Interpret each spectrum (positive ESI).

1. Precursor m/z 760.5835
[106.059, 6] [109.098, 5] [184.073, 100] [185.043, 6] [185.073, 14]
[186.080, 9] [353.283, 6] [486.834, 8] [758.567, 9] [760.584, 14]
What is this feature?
[M+H]+ of PC 34:1, C42H82NO8P (rule-based lipid annotation). Eluted at 800 s.
Peaks:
185.043: C8H9O5+
760.584: C42H83NO8P+ precursor

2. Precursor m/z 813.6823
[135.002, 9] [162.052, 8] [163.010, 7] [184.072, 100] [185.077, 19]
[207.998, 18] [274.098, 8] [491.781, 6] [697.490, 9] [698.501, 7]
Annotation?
Level 3: SM 42:2;O2 | C47H93N2O6P | [M+H]+. Only the total of carbons and double bonds is known. Eluted at 470 s.

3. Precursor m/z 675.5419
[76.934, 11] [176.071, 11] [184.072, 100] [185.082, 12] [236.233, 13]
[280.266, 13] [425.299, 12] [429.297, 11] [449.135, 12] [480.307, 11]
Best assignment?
SM 32:1;O2, C37H75N2O6P, [M+H]+; sphingomyelin by its class-specific fragments. Only the total of carbons and double bonds is known. Eluted at 518 s.
Peaks:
176.071: C10H10NO2+

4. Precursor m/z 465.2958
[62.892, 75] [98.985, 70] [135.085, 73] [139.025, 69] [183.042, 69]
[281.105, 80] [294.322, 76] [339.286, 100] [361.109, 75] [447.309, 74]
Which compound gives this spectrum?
Unknown. Eluted at 489 s.

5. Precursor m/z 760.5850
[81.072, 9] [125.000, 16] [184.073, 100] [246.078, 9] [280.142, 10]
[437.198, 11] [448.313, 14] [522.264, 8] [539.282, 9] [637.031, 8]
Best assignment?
PC 34:1, C42H82NO8P, [M+H]+; phosphatidylcholine by its class-specific fragments. Only the total of carbons and double bonds is known. Eluted at 389 s.
Peaks:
125.000: C2H6O4P+
246.078: C13H12NO4+

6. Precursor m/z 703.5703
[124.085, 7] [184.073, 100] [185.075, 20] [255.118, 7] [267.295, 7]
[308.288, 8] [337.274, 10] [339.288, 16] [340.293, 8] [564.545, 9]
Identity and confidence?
Lipid: SM 34:1;O2 (C39H79N2O6P, [M+H]+). Only the total of carbons and double bonds is known. Eluted at 575 s.
Peaks:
337.274: C21H37O3+
339.288: C21H39O3+

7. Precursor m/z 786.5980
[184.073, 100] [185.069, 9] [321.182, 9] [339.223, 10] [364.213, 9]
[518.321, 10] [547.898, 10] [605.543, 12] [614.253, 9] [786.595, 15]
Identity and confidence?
Fragments are those of a phosphatidylcholine. Mass fits PC 36:2, C44H84NO8P, as [M+H]+. Only the total of carbons and double bonds is known. Eluted at 399 s.
Peaks:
321.182: C15H30O5P+
364.213: C20H30NO5+
518.321: C26H49NO7P+
786.595: C44H85NO8P+ precursor

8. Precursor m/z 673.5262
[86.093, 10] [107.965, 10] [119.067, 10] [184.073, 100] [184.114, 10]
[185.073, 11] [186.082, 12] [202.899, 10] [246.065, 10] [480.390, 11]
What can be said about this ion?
Fragments are those of a sphingomyelin. Mass fits SM 32:2;O2, C37H73N2O6P, as [M+H]+. Only the total of carbons and double bonds is known. Eluted at 555 s.

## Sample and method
Sample origin: Homo sapiens
Instrument: maXis
Preparation in this study: Sputum thawed, extracted with ethyl acetate/methanol or ethanol, diluted in methanol with ampicillin standard; UPLC Kinetex C18 column, 0.1% formic acid water/acetonitrile gradient, Bruker maXis impact qTOF.
This injection: material: sputum; method: C18 reversed-phase, positive ESI, maXis qTOF
Project: Cross Sectional CF Sputum Samples
